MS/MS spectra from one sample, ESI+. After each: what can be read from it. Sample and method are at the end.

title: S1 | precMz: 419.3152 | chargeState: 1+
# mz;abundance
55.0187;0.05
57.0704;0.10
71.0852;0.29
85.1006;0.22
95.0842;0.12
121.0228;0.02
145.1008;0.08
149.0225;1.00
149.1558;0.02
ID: Formula C26H42O4 ([M+H]+), rings plus double bonds: 6. No structure assigned. It comes off at 682 s.
Annotated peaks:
  55.0187 = C3H3O+
  57.0704 = C4H9+
  71.0852 = C5H11+
  85.1006 = C6H13+
  145.1008 = C11H13+
  149.0225 = C8H5O3+

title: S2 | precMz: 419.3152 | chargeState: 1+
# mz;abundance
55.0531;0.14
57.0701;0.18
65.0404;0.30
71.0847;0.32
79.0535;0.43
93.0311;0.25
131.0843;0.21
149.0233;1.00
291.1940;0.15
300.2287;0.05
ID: C26H43O4+; most likely C26H42O4 as [M+H]+. No structure assigned. Class: Benzene and substituted derivatives. Estimated probability 0.95. It comes off at 683 s.
Annotated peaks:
  57.0701 = C4H9+
  71.0847 = C5H11+
  79.0535 = C6H7+
  149.0233 = C8H5O3+
  291.1940 = C18H27O3+
Structure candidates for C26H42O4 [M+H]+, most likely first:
  Diisononyl phthalate, CC(C)CCCCCCOC(=O)c1ccccc1C(=O)OCCCCCCC(C)C, p=26%
  Octyl decyl phthalate, CCCCCCCCCCOC(=O)c1ccccc1C(=O)OCCCCCCCC, p=7%
  Dinonyl phthalate, CCCCCCCCCOC(=O)c1ccccc1C(=O)OCCCCCCCCC, p=4%
  CC(C)CCCCCCCCOC(=O)c1ccccc1C(=O)OCCCCC(C)C, p=3%
  bis(2,6-dimethylheptyl) benzene-1,2-dicarboxylate, CC(C)CCCC(C)COC(=O)c1ccccc1C(=O)OCC(C)CCCC(C)C, p=3%
  none of these, p=57%

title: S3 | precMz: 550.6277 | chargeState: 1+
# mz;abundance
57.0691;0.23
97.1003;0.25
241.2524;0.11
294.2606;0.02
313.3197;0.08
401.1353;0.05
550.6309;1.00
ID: Composition C38H80N+; not identified further. Estimated probability 0.97. It comes off at 677 s.
Annotated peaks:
  57.0691 = C4H9+
  97.1003 = C7H13+
  550.6309 = C38H80N+ precursor

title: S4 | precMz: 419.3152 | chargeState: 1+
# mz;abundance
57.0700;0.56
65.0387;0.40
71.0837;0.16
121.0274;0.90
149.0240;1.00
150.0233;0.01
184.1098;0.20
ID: Neutral formula C26H42O4 ([M+H]+); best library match Diisononyl phthalate, SMILES CC(C)CCCCCCOC(=O)c1ccccc1C(=O)OCCCCCCC(C)C. No standard was run, so an isomer is possible. Compound class: Benzenoids / Benzene and substituted derivatives. It comes off at 685 s.
Annotated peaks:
  57.0700 = C4H9+
  65.0387 = C5H5+
  121.0274 = C7H5O2+
  149.0240 = C8H5O3+

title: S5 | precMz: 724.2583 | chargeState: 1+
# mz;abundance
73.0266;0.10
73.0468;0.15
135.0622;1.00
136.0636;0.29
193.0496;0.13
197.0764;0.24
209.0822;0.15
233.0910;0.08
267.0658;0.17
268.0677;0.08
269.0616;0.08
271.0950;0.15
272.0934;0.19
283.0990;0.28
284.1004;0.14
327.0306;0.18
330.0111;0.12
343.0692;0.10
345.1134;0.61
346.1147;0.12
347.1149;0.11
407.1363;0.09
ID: No confident match or formula. It comes off at 657 s.

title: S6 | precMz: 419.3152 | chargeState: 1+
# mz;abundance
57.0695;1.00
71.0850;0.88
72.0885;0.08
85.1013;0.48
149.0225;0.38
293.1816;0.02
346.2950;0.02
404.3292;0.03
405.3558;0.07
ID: [M+H]+ of Diisononyl phthalate (C26H42O4); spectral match. c1cccc(C(=O)OCCCCCCC(C)C)c1C(=O)OCCCCCCC(C)C Isomers are not excluded. (Benzenoids / Benzene and substituted derivatives). It comes off at 661 s.
Annotated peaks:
  57.0695 = C4H9+
  71.0850 = C5H11+
  85.1013 = C6H13+
  149.0225 = C8H5O3+

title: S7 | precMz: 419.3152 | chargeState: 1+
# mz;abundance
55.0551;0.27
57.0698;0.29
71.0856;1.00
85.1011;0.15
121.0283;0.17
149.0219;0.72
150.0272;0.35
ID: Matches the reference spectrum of Diisononyl phthalate. Formula C26H42O4, ion [M+H]+, structure CC(C)CCCCCCOC(=O)c1ccccc1C(=O)OCCCCCCC(C)C. Regioisomers cannot be ruled out by MS2. Belongs to Benzenoids > Benzene and substituted derivatives. It comes off at 665 s.
Annotated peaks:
  57.0698 = C4H9+
  71.0856 = C5H11+
  85.1011 = C6H13+
  121.0283 = C7H5O2+

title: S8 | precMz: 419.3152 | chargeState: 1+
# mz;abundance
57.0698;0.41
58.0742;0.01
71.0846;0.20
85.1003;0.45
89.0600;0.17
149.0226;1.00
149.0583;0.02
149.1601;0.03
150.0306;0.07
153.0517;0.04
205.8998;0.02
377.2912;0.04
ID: The ion is best explained as C26H43O4+. It comes off at 673 s.
Annotated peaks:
  57.0698 = C4H9+
  71.0846 = C5H11+
  85.1003 = C6H13+
  149.0226 = C8H5O3+

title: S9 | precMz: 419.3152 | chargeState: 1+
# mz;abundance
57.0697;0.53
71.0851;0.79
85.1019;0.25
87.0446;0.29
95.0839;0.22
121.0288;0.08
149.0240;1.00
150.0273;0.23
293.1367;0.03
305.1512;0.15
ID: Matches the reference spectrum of Diisononyl phthalate. Formula C26H42O4, ion [M+H]+, structure CC(C)CCCCCCOC(=O)c1ccccc1C(=O)OCCCCCCC(C)C. Regioisomers cannot be ruled out by MS2. Class: Benzenoids > Benzene and substituted derivatives. It comes off at 684 s.
Annotated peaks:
  57.0697 = C4H9+
  71.0851 = C5H11+
  85.1019 = C6H13+
  121.0288 = C7H5O2+
  149.0240 = C8H5O3+

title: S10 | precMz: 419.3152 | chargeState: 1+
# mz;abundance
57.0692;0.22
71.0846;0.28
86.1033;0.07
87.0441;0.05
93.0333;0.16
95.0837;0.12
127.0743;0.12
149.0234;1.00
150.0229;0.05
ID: C26H43O4+; most likely C26H42O4 as [M+H]+. No structure assigned. Class: Benzene and substituted derivatives. Estimated probability 0.97. It comes off at 700 s.
Annotated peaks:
  57.0692 = C4H9+
  71.0846 = C5H11+
  87.0441 = C4H7O2+
  93.0333 = C6H5O+
  127.0743 = C7H11O2+
  149.0234 = C8H5O3+
Structure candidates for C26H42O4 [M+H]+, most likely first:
  Diisononyl phthalate, CC(C)CCCCCCOC(=O)c1ccccc1C(=O)OCCCCCCC(C)C, p=30%
  Bis(3,5,5-trimethylhexyl) phthalate, CC(CCOC(=O)c1ccccc1C(=O)OCCC(C)CC(C)(C)C)CC(C)(C)C, p=7%
  Octyl decyl phthalate, CCCCCCCCCCOC(=O)c1ccccc1C(=O)OCCCCCCCC, p=5%
  Dinonyl phthalate, CCCCCCCCCOC(=O)c1ccccc1C(=O)OCCCCCCCCC, p=4%
  CC(C)CCCCCCCOC(=O)c1ccccc1C(=O)OCCCCCC(C)C, p=4%
  none of these, p=50%

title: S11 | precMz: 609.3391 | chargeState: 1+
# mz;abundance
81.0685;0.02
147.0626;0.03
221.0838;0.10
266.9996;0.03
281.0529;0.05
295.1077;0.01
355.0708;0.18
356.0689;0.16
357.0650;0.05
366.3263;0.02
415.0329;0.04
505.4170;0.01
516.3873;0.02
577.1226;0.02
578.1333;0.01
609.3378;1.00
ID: Not annotated. It comes off at 695 s.

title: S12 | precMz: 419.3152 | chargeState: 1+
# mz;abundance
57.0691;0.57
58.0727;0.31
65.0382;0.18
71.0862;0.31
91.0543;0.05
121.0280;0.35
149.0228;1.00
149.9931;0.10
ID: C26H42O4, seen as [M+H]+. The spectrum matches Diisononyl phthalate, CC(C)CCCCCCOC(=O)c1ccccc1C(=O)OCCCCCCC(C)C (MSI level 2). A positional isomer or stereoisomer could give the same spectrum. Compound class: Benzenoids > Benzene and substituted derivatives. It comes off at 698 s.
Annotated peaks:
  57.0691 = C4H9+
  65.0382 = C5H5+
  71.0862 = C5H11+
  121.0280 = C7H5O2+
  149.0228 = C8H5O3+

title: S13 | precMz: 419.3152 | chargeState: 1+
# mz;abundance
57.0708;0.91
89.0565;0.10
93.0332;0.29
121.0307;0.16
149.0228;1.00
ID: Composition C26H43O4+; not identified further. Class: Benzene and substituted derivatives. Estimated probability 1.00. It comes off at 697 s.
Annotated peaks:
  57.0708 = C4H9+
  93.0332 = C6H5O+
  149.0228 = C8H5O3+
Structure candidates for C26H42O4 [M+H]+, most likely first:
  Diisononyl phthalate, CC(C)CCCCCCOC(=O)c1ccccc1C(=O)OCCCCCCC(C)C, p=26%
  Dinonyl phthalate, CCCCCCCCCOC(=O)c1ccccc1C(=O)OCCCCCCCCC, p=7%
  Octyl decyl phthalate, CCCCCCCCCCOC(=O)c1ccccc1C(=O)OCCCCCCCC, p=7%
  none of these, p=60%

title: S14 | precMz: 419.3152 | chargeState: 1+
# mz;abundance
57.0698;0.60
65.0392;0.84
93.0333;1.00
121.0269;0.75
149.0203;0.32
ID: C26H43O4+; most likely C26H42O4 as [M+H]+. No structure assigned. Class: Benzene and substituted derivatives. Estimated probability 1.00. It comes off at 676 s.
Annotated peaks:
  57.0698 = C4H9+
  65.0392 = C5H5+
  93.0333 = C6H5O+

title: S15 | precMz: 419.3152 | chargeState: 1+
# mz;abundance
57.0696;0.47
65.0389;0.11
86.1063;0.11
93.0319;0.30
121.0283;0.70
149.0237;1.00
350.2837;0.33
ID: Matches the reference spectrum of Diisononyl phthalate. Formula C26H42O4, ion [M+H]+, structure CC(C)CCCCCCOC(=O)c1ccccc1C(=O)OCCCCCCC(C)C. A positional isomer or stereoisomer could give the same spectrum. Belongs to Benzenoids > Benzene and substituted derivatives. It comes off at 664 s.
Annotated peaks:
  57.0696 = C4H9+
  65.0389 = C5H5+
  121.0283 = C7H5O2+
  149.0237 = C8H5O3+

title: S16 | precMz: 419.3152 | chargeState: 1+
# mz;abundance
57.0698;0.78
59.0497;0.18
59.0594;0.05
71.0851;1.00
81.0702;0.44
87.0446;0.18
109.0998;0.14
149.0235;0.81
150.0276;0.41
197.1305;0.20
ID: C26H43O4+; most likely C26H42O4 as [M+H]+. No structure assigned. Class: Benzene and substituted derivatives. Estimated probability 0.96. It comes off at 678 s.
Annotated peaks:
  57.0698 = C4H9+
  59.0497 = C3H7O+
  71.0851 = C5H11+
  81.0702 = C6H9+
  87.0446 = C4H7O2+
  149.0235 = C8H5O3+
Structure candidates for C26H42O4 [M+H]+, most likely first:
  Diisononyl phthalate, CC(C)CCCCCCOC(=O)c1ccccc1C(=O)OCCCCCCC(C)C, p=30%
  Bis(3,5,5-trimethylhexyl) phthalate, CC(CCOC(=O)c1ccccc1C(=O)OCCC(C)CC(C)(C)C)CC(C)(C)C, p=7%
  Octyl decyl phthalate, CCCCCCCCCCOC(=O)c1ccccc1C(=O)OCCCCCCCC, p=5%
  Dinonyl phthalate, CCCCCCCCCOC(=O)c1ccccc1C(=O)OCCCCCCCCC, p=4%
  CC(C)CCCCCCCOC(=O)c1ccccc1C(=O)OCCCCCC(C)C, p=4%
  none of these, p=50%

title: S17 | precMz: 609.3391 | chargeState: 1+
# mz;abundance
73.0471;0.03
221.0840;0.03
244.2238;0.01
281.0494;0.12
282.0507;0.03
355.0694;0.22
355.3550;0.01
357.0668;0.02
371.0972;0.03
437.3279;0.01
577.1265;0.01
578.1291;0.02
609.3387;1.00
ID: No confident match or formula. It comes off at 698 s.

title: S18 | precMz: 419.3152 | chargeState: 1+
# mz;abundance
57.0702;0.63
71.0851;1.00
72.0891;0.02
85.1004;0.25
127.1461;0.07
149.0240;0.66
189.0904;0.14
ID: Formula only (level 4): C26H42O4, [M+H]+. It comes off at 675 s.
Annotated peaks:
  57.0702 = C4H9+
  71.0851 = C5H11+
  85.1004 = C6H13+
  149.0240 = C8H5O3+
  189.0904 = C12H13O2+

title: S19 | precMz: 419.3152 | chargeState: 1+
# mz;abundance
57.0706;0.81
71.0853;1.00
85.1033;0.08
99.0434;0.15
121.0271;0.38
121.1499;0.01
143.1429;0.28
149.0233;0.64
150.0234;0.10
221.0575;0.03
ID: C26H42O4, seen as [M+H]+. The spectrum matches Diisononyl phthalate, C(CCCOC(=O)c1ccccc1C(=O)OCCCCCCC(C)C)CCC(C)C (MSI level 2). No standard was run, so an isomer is possible. Class: Benzenoids > Benzene and substituted derivatives. It comes off at 674 s.
Annotated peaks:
  57.0706 = C4H9+
  71.0853 = C5H11+
  149.0233 = C8H5O3+

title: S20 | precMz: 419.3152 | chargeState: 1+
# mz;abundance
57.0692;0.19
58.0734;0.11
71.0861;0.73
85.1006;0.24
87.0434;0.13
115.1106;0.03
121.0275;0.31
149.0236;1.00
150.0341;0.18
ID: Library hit: Diisononyl phthalate; C26H42O4; [M+H]+; CC(C)CCCCCCOC(=O)c1ccccc1C(=O)OCCCCCCC(C)C. The spectrum does not separate it from Maxacalcitol (C=C1C(=CC=C2CCCC3(C)C2CCC3C(C)OCCC(C)(C)O)CC(O)CC1O). (Benzenoids > Benzene and substituted derivatives). It comes off at 656 s.
Annotated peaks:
  57.0692 = C4H9+
  71.0861 = C5H11+
  85.1006 = C6H13+
  121.0275 = C7H5O2+
  149.0236 = C8H5O3+

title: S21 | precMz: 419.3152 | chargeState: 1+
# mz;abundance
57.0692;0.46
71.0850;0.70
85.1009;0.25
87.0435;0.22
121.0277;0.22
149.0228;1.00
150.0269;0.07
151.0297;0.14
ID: Diisononyl phthalate, C26H42O4, [M+H]+, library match (level 2). SMILES CC(C)CCCCCCOC(=O)c1ccccc1C(=O)OCCCCCCC(C)C Isomers are not excluded. Compound class: Benzene and substituted derivatives. It comes off at 699 s.
Annotated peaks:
  57.0692 = C4H9+
  71.0850 = C5H11+
  85.1009 = C6H13+
  121.0277 = C7H5O2+
  149.0228 = C8H5O3+

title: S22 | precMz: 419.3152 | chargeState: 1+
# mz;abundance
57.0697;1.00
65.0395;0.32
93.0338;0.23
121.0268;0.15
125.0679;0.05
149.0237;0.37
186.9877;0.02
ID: Diisononyl phthalate, C26H42O4, [M+H]+, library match (level 2). SMILES CC(C)CCCCCCOC(=O)c1ccccc1C(=O)OCCCCCCC(C)C No standard was run, so an isomer is possible. (Benzenoids / Benzene and substituted derivatives). It comes off at 687 s.
Annotated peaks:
  57.0697 = C4H9+
  65.0395 = C5H5+
  93.0338 = C6H5O+
  149.0237 = C8H5O3+

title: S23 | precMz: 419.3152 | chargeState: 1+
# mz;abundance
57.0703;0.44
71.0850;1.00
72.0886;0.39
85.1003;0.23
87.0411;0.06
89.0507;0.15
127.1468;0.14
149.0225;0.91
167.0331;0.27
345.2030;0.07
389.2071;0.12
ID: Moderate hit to Bis(3,5,5-trimethylhexyl) phthalate, CC(CCOC(=O)c1ccccc1C(=O)OCCC(C)CC(C)(C)C)CC(C)(C)C; C26H42O4 as [M+H]+. The formula is firmer than the structure. The spectrum does not separate it from Maxacalcitol (C=C1C(=CC=C2CCCC3(C)C2CCC3C(C)OCCC(C)(C)O)CC(O)CC1O). It comes off at 684 s.
Annotated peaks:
  57.0703 = C4H9+
  71.0850 = C5H11+
  85.1003 = C6H13+
  149.0225 = C8H5O3+
  167.0331 = C8H7O4+

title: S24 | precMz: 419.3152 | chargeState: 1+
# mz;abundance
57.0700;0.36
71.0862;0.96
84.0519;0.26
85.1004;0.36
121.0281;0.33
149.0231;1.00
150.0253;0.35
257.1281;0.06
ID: [M+H]+, C26H42O4, C(C)(C)CCCCCCOC(=O)c1ccccc1C(=O)OCCCCCCC(C)C, Diisononyl phthalate [level 2] Isomers are not excluded. Class: Benzenoids > Benzene and substituted derivatives. It comes off at 670 s.
Annotated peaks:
  57.0700 = C4H9+
  71.0862 = C5H11+
  85.1004 = C6H13+
  121.0281 = C7H5O2+
  149.0231 = C8H5O3+

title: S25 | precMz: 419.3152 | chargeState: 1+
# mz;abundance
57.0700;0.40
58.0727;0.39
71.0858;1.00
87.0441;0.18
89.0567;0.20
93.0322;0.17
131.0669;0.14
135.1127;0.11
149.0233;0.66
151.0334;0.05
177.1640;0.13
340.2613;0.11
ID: C26H43O4+; most likely C26H42O4 as [M+H]+. No structure assigned. Class: Benzene and substituted derivatives. Estimated probability 0.92. It comes off at 694 s.
Annotated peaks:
  57.0700 = C4H9+
  71.0858 = C5H11+
  87.0441 = C4H7O2+
  149.0233 = C8H5O3+
  177.1640 = C13H21+
Structure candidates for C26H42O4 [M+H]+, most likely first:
  Diisononyl phthalate, CC(C)CCCCCCOC(=O)c1ccccc1C(=O)OCCCCCCC(C)C, p=30%
  Bis(3,5,5-trimethylhexyl) phthalate, CC(CCOC(=O)c1ccccc1C(=O)OCCC(C)CC(C)(C)C)CC(C)(C)C, p=7%
  Octyl decyl phthalate, CCCCCCCCCCOC(=O)c1ccccc1C(=O)OCCCCCCCC, p=5%
  Dinonyl phthalate, CCCCCCCCCOC(=O)c1ccccc1C(=O)OCCCCCCCCC, p=4%
  CC(C)CCCCCCCOC(=O)c1ccccc1C(=O)OCCCCCC(C)C, p=4%
  none of these, p=50%

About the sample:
Organism or sample type: Tunicata
MS platform: 6545 Q-TOF LC/MS
Preparation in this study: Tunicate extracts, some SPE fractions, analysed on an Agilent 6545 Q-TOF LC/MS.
Method: Agilent 6545 Q-TOF LC/MS
Material: tunicate
Data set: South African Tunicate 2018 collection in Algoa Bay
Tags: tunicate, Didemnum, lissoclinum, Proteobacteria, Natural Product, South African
